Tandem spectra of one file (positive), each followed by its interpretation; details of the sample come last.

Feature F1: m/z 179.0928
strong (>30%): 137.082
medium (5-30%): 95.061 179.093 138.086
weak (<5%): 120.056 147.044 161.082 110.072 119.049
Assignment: Ion formula C8H11N4O+; adduct and structure open. (p = 1.00). tR 0.0 min.
Peak formulas, by exact mass: 95.061 C5H7N2+ (C3H4N2O lost); 137.082 C6H9N4+ (C2H2O lost); 179.093 precursor

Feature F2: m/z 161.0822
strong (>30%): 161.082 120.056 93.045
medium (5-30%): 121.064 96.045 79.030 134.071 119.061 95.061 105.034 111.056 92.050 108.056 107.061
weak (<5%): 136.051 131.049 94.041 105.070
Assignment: Ion formula C8H9N4+; adduct and structure open. (p = 0.97). tR 0.0 min.
Peak formulas, by exact mass: 79.030 C4H3N2+ (C4H6N2 lost); 92.050 C6H6N+ (C2H3N3 lost); 93.045 C5H5N2+ (C3H4N2 lost); 95.061 C5H7N2+ (C3H2N2 lost); 107.061 C6H7N2+ (C2H2N2 lost); 108.056 C5H6N3+ (C3H3N lost); 119.061 C7H7N2+ (CH2N2 lost); 120.056 C6H6N3+ (C2H3N lost); 121.064 C6H7N3+•; 134.071 C7H8N3+ (HCN lost); 161.082 precursor

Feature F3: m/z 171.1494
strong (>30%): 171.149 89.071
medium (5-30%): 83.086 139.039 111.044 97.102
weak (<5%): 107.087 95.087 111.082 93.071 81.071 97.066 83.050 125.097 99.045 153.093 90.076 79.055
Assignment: Likely formula C9H18N2O ([M+H]+, ion C9H19N2O+). (p = 0.91). tR 0.1 min.
Peak formulas, by exact mass: 83.086 C6H11+ (C3H8N2O lost); 89.071 C3H9N2O+ (C6H10 lost); 97.066 C6H9O+ (C3H10N2 lost); 97.102 C7H13+ (C2H6N2O lost); 171.149 precursor
Structure candidates for C9H18N2O [M+H]+, most likely first: 3-Cyclohexyl-1,1-dimethylurea, CN(C)C(=O)NC1CCCCC1: 0.25; 1-Cyclohexyl-3-ethylurea, CCNC(=O)NC1CCCCC1: 0.05; none of these: 0.70

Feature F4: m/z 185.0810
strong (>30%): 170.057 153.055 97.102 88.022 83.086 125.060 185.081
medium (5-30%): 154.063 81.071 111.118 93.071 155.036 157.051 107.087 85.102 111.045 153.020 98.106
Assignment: Likely formula C9H12O4 ([M+H]+, ion C9H13O4+). Class: Phenols. (p = 0.98). tR 0.2 min.
Peak formulas, by exact mass: 83.086 C6H11+; 97.102 C7H13+ (C2O4 lost); 125.060 C7H9O2+ (C2H4O2 lost); 153.055 C8H9O3+ (CH4O lost); 154.063 C8H10O3+•; 170.057 C8H10O4+•; 185.081 precursor

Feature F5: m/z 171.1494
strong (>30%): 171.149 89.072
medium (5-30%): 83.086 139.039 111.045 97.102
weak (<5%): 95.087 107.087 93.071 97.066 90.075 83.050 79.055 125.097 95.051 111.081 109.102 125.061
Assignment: Likely formula C9H18N2O ([M+H]+, ion C9H19N2O+). (p = 0.91). tR 0.2 min.
Peak formulas, by exact mass: 83.086 C6H11+ (C3H8N2O lost); 89.072 C3H9N2O+ (C6H10 lost); 97.102 C7H13+ (C2H6N2O lost); 107.087 C8H11+ (CH8N2O lost); 171.149 precursor
Structure candidates for C9H18N2O [M+H]+, most likely first: 3-Cyclohexyl-1,1-dimethylurea, CN(C)C(=O)NC1CCCCC1: 0.25; 1-Cyclohexyl-3-ethylurea, CCNC(=O)NC1CCCCC1: 0.05; none of these: 0.70

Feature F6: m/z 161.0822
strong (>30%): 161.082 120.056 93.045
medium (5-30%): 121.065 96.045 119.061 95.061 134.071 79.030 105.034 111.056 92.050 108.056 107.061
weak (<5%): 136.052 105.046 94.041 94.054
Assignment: Ion formula C8H9N4+; adduct and structure open. (p = 0.97). tR 0.2 min.
Peak formulas, by exact mass: 79.030 C4H3N2+ (C4H6N2 lost); 92.050 C6H6N+ (C2H3N3 lost); 93.045 C5H5N2+ (C3H4N2 lost); 95.061 C5H7N2+ (C3H2N2 lost); 107.061 C6H7N2+ (C2H2N2 lost); 108.056 C5H6N3+ (C3H3N lost); 119.061 C7H7N2+ (CH2N2 lost); 120.056 C6H6N3+ (C2H3N lost); 121.065 C6H7N3+•; 134.071 C7H8N3+ (HCN lost); 161.082 precursor

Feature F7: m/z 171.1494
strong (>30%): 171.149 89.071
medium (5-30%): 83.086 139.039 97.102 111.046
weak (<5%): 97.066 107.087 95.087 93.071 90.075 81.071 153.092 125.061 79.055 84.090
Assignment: Likely formula C9H18N2O ([M+H]+, ion C9H19N2O+). (p = 0.91). tR 0.3 min.
Peak formulas, by exact mass: 83.086 C6H11+ (C3H8N2O lost); 89.071 C3H9N2O+ (C6H10 lost); 93.071 C7H9+ (C2H10N2O lost); 95.087 C7H11+ (C2H8N2O lost); 97.102 C7H13+ (C2H6N2O lost); 171.149 precursor
Structure candidates for C9H18N2O [M+H]+, most likely first: 3-Cyclohexyl-1,1-dimethylurea, CN(C)C(=O)NC1CCCCC1: 0.25; 1-Cyclohexyl-3-ethylurea, CCNC(=O)NC1CCCCC1: 0.05; none of these: 0.70

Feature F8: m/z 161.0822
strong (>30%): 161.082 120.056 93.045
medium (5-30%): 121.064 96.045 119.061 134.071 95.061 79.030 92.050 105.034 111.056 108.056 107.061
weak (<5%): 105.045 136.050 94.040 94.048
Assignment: Ion formula C8H9N4+; adduct and structure open. (p = 0.97). tR 0.3 min.
Peak formulas, by exact mass: 79.030 C4H3N2+ (C4H6N2 lost); 92.050 C6H6N+ (C2H3N3 lost); 93.045 C5H5N2+ (C3H4N2 lost); 95.061 C5H7N2+ (C3H2N2 lost); 105.045 C6H5N2+ (C2H4N2 lost); 107.061 C6H7N2+ (C2H2N2 lost); 108.056 C5H6N3+ (C3H3N lost); 119.061 C7H7N2+ (CH2N2 lost); 120.056 C6H6N3+ (C2H3N lost); 121.064 C6H7N3+•; 134.071 C7H8N3+ (HCN lost); 161.082 precursor

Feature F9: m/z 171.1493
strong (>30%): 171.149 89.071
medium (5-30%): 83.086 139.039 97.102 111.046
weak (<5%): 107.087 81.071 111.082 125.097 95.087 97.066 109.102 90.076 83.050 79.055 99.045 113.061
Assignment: Likely formula C9H18N2O ([M+H]+, ion C9H19N2O+). (p = 0.91). tR 0.4 min.
Peak formulas, by exact mass: 83.086 C6H11+ (C3H8N2O lost); 89.071 C3H9N2O+ (C6H10 lost); 97.102 C7H13+ (C2H6N2O lost); 125.097 C8H13O+ (CH6N2 lost); 171.149 precursor
Structure candidates for C9H18N2O [M+H]+, most likely first: 3-Cyclohexyl-1,1-dimethylurea, CN(C)C(=O)NC1CCCCC1: 0.25; 1-Cyclohexyl-3-ethylurea, CCNC(=O)NC1CCCCC1: 0.05; none of these: 0.70

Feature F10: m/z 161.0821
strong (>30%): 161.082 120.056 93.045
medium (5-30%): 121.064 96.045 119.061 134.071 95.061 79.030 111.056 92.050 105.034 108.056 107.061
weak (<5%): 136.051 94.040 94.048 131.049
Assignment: Ion formula C8H9N4+; adduct and structure open. (p = 0.97). tR 0.4 min.
Peak formulas, by exact mass: 79.030 C4H3N2+ (C4H6N2 lost); 92.050 C6H6N+ (C2H3N3 lost); 93.045 C5H5N2+ (C3H4N2 lost); 95.061 C5H7N2+ (C3H2N2 lost); 107.061 C6H7N2+ (C2H2N2 lost); 108.056 C5H6N3+ (C3H3N lost); 119.061 C7H7N2+ (CH2N2 lost); 120.056 C6H6N3+ (C2H3N lost); 121.064 C6H7N3+•; 134.071 C7H8N3+ (HCN lost); 161.082 precursor

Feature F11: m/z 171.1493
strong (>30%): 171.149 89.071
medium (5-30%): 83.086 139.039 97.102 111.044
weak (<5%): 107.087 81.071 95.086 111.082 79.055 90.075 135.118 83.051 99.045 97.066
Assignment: Likely formula C9H18N2O ([M+H]+, ion C9H19N2O+). (p = 0.91). tR 0.5 min.
Peak formulas, by exact mass: 83.086 C6H11+ (C3H8N2O lost); 89.071 C3H9N2O+ (C6H10 lost); 97.102 C7H13+ (C2H6N2O lost); 171.149 precursor
Structure candidates for C9H18N2O [M+H]+, most likely first: 3-Cyclohexyl-1,1-dimethylurea, CN(C)C(=O)NC1CCCCC1: 0.25; 1-Cyclohexyl-3-ethylurea, CCNC(=O)NC1CCCCC1: 0.05; none of these: 0.70

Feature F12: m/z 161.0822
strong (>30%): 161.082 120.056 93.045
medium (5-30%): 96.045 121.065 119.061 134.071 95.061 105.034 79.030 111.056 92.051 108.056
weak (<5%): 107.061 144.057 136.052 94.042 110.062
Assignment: Ion formula C8H9N4+; adduct and structure open. (p = 0.97). tR 0.5 min.
Peak formulas, by exact mass: 79.030 C4H3N2+ (C4H6N2 lost); 93.045 C5H5N2+ (C3H4N2 lost); 95.061 C5H7N2+ (C3H2N2 lost); 107.061 C6H7N2+ (C2H2N2 lost); 108.056 C5H6N3+ (C3H3N lost); 119.061 C7H7N2+ (CH2N2 lost); 120.056 C6H6N3+ (C2H3N lost); 121.065 C6H7N3+•; 134.071 C7H8N3+ (HCN lost); 161.082 precursor

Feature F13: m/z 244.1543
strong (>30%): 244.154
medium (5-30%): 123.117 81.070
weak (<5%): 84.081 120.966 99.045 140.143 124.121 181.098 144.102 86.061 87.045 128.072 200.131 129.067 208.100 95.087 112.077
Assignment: Ion formula C12H22NO4+; adduct and structure open. (p = 0.94). tR 0.6 min.
Peak formulas, by exact mass: 81.070 C6H9+; 84.081 C5H10N+; 87.045 C4H7O2+; 99.045 C5H7O2+; 123.117 C9H15+; 140.143 C9H18N+; 144.102 C7H14NO2+; 244.154 precursor

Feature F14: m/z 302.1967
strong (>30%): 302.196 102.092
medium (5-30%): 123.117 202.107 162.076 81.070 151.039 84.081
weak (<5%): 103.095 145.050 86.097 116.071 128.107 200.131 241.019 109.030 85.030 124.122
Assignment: Likely formula C15H27NO5 ([M+H]+, ion C15H28NO5+). (p = 0.96). tR 0.6 min.
Peak formulas, by exact mass: 81.070 C6H9+; 84.081 C5H10N+; 86.097 C5H12N+; 102.092 C5H12NO+; 116.071 C5H10NO2+; 123.117 C9H15+; 145.050 C6H9O4+; 151.039 C8H7O3+; 162.076 C6H12NO4+; 202.107 C9H16NO4+; 302.196 precursor
Structure candidates for C15H27NO5 [M+H]+, most likely first: CC1(C)CC(O)CC(C)(C)N1CCOC(=O)CCC(=O)O: 0.30; CC1(C)CC(OC(=O)CCC(=O)O)CC(C)(C)N1CCO: 0.30; none of these: 0.40

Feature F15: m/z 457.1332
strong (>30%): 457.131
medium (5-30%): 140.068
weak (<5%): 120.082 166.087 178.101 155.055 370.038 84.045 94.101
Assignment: Unassigned. tR 0.6 min.

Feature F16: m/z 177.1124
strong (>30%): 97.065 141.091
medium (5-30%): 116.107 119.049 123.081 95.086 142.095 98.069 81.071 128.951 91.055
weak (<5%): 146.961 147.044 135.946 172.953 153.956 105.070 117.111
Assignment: Likely formula C8H16O4 ([M+H]+, ion C8H17O4+). (p = 0.97). tR 0.7 min.
Peak formulas, by exact mass: 81.071 C6H9+ (C2H8O4 lost); 91.055 C7H7+ (CH10O4 lost); 95.086 C7H11+ (CH6O4 lost); 97.065 C6H9O+ (C2H8O3 lost); 123.081 C8H11O+ (3 H2O lost); 141.091 C8H13O2+ (2 H2O lost)
Structure candidates for C8H16O4 [M+H]+, most likely first: CC(O)C1(O)CCC(O)OC1C (in silico): 0.18; 2,3-Dihydropyrenophorolic acid, CC(O)CCC(O)CCC(=O)O: 0.04; none of these: 0.78

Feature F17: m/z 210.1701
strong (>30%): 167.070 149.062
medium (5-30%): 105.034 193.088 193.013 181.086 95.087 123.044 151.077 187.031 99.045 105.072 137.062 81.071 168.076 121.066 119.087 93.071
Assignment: No annotation. tR 0.8 min.

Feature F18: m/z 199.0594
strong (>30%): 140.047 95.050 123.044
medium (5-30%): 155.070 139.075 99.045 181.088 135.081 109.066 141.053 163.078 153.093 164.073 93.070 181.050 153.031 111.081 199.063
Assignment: Formula C9H10O5, ion [M+H]+. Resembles Syringic acid (COc1cc(C(=O)O)cc(OC)c1O) but not peak for peak; possibly an isomer. tR 0.9 min.
Peak formulas, by exact mass: 95.050 C6H7O+; 123.044 C7H7O2+ (C2H4O3 lost); 140.047 C7H8O3+•; 155.070 C8H11O3+ (CO2 lost); 181.050 C9H9O4+ (H2O lost)

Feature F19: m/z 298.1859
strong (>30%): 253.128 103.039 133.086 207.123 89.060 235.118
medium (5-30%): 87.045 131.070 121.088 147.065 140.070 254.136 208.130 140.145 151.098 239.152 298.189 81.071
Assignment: Likely formula C12H24O7 ([M+NH4]+, ion C12H28NO7+). Class: Carboxylic acids and derivatives. (p = 0.96). tR 0.9 min.
Peak formulas, by exact mass: 87.045 C4H7O2+; 89.060 C4H9O2+; 103.039 C4H7O3+; 131.070 C6H11O3+; 147.065 C6H11O4+; 207.123 C9H19O5+ (C3H9NO2 lost); 235.118 C10H19O6+ (C2H9NO lost); 253.128 C10H21O7+ (C2H7N lost); 298.189 precursor
Structure candidates for C12H24O7 [M+NH4]+, most likely first: CCOC(=O)COCCOCCOCCOCCO: 0.48; none of these: 0.52

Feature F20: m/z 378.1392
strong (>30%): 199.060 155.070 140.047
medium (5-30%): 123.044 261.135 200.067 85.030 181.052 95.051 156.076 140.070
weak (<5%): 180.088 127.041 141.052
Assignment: Glucosyringic acid, COc1cc(C(=O)O)cc(OC)c1OC1OC(CO)C(O)C(O)C1O or a close isomer (C15H20O10, [M+NH4]+). Class: Tannins. (p = 0.94). tR 1.0 min.
Peak formulas, by exact mass: 123.044 C7H7O2+; 140.047 C7H8O3+•; 155.070 C8H11O3+; 180.088 C6H14NO5+; 199.060 C9H11O5+
Structure candidates for C15H20O10 [M+NH4]+, most likely first: Glucosyringic acid, COc1cc(C(=O)O)cc(OC)c1OC1OC(CO)C(O)C(O)C1O: 0.40; Benzoic acid + 1O, 2MeO, O-Hex, COc1cc(C(=O)OC2OC(CO)C(O)C(O)C2O)cc(OC)c1O: 0.12; none of these: 0.48

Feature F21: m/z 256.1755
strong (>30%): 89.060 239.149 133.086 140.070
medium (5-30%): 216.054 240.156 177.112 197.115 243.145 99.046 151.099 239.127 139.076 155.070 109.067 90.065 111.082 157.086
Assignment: Ion formula C10H26NO6+; adduct and structure open. Class: Organooxygen compounds. (p = 1.00). tR 1.1 min.
Peak formulas, by exact mass: 89.060 C4H9O2+; 139.076 C8H11O2+; 157.086 C8H13O3+ (C2H13NO3 lost); 177.112 C8H17O4+ (C2H9NO2 lost); 239.149 C10H23O6+ (NH3 lost)

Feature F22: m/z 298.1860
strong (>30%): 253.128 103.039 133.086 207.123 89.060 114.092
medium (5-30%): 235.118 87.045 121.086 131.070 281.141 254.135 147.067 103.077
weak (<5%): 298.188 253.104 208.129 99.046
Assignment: Ion formula C12H28NO7+; adduct and structure open. Class: Carboxylic acids and derivatives. (p = 1.00). tR 1.1 min.
Peak formulas, by exact mass: 87.045 C4H7O2+; 89.060 C4H9O2+; 103.039 C4H7O3+; 121.086 C5H13O3+; 131.070 C6H11O3+; 207.123 C9H19O5+ (C3H9NO2 lost); 235.118 C10H19O6+ (C2H9NO lost); 253.128 C10H21O7+ (C2H7N lost); 298.188 precursor

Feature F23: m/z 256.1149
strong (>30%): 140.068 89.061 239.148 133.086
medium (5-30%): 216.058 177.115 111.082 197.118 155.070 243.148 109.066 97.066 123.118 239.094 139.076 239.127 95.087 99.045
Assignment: No annotation. tR 1.1 min.

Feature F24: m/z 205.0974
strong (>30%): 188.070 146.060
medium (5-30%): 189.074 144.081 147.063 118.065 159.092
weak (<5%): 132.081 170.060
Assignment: [M+H]+ of Tryptophan (C11H12N2O2); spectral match. NC(Cc1c[nH]c2ccccc12)C(=O)O Could also be O=C(O)CNCc1c[nH]c2ccccc12. tR 1.2 min.
Peak formulas, by exact mass: 118.065 C8H8N+ (C3H5NO2 lost); 132.081 C9H10N+ (C2H3NO2 lost); 144.081 C10H10N+ (CH3NO2 lost); 146.060 C9H8NO+ (C2H5NO lost); 159.092 C10H11N2+ (CH2O2 lost); 170.060 C11H8NO+ (H2O + NH3 lost); 188.070 C11H10NO2+ (NH3 lost)

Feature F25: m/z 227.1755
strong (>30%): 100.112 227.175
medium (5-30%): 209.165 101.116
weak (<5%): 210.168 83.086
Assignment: Ion formula C12H23N2O2+; adduct and structure open. (p = 1.00). tR 1.3 min.
Peak formulas, by exact mass: 83.086 C6H11+; 100.112 C6H14N+; 209.165 C12H21N2O+ (H2O lost); 227.175 precursor

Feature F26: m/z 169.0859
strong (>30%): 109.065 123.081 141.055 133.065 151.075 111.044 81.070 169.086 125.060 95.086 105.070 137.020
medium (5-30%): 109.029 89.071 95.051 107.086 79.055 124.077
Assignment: Ion formula C9H13O3+; adduct and structure open. (p = 1.00). tR 1.3 min.
Peak formulas, by exact mass: 79.055 C6H7+ (C3H6O3 lost); 81.070 C6H9+ (C3H4O3 lost); 95.086 C7H11+ (C2H2O3 lost); 105.070 C8H9+ (CH2O2 + H2O lost); 107.086 C8H11+ (CH2O3 lost); 109.029 C6H5O2+ (C3H8O lost); 109.065 C7H9O+ (C2H4O2 lost); 111.044 C6H7O2+ (C3H6O lost); 123.081 C8H11O+ (CH2O2 lost); 125.060 C7H9O2+ (C2H4O lost); 133.065 C9H9O+ (2 H2O lost); 141.055 C7H9O3+ (C2H4 lost); 151.075 C9H11O2+ (H2O lost); 169.086 precursor

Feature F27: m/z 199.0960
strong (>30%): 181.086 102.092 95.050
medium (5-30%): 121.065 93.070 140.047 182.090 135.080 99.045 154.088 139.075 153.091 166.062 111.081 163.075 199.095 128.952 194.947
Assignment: Likely formula C10H14O4 ([M+H]+, ion C10H15O4+). (p = 0.93). tR 1.3 min.
Peak formulas, by exact mass: 93.070 C7H9+; 95.050 C6H7O+; 99.045 C5H7O2+; 111.081 C7H11O+ (C3H4O3 lost); 121.065 C8H9O+ (C2H6O3 lost); 135.080 C9H11O+ (CH2O2 + H2O lost); 139.075 C8H11O2+ (C2H4O2 lost); 140.047 C7H8O3+•; 153.091 C9H13O2+ (CH2O2 lost); 163.075 C10H11O2+ (2 H2O lost); 166.062 C9H10O3+•; 181.086 C10H13O3+ (H2O lost); 199.095 precursor

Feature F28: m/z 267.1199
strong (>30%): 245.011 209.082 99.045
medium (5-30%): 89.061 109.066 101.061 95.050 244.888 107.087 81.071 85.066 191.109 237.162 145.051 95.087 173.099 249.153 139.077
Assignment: Not annotated. tR 1.3 min.

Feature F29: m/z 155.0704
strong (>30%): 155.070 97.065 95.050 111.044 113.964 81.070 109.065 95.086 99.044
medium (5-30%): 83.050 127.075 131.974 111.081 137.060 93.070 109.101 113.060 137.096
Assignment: Ion formula C8H11O3+; adduct and structure open. (p = 1.00). tR 1.4 min.
Peak formulas, by exact mass: 81.070 C6H9+ (C2H2O3 lost); 83.050 C5H7O+ (C3H4O2 lost); 93.070 C7H9+ (CH2O3 lost); 95.050 C6H7O+ (C2H4O2 lost); 97.065 C6H9O+ (C2H2O2 lost); 99.044 C5H7O2+ (C3H4O lost); 109.065 C7H9O+ (CH2O2 lost); 111.044 C6H7O2+ (C2H4O lost); 111.081 C7H11O+ (CO2 lost); 113.060 C6H9O2+ (C2H2O lost); 127.075 C7H11O2+ (CO lost); 137.060 C8H9O2+ (H2O lost); 155.070 precursor

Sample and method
Listed for the study as a whole: Homo sapiens, environmental samples
MS platform: Orbitrap (Q-Exactive)
Study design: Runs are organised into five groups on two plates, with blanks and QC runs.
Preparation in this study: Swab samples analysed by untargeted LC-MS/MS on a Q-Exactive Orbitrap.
This injection: material: swab
MassIVE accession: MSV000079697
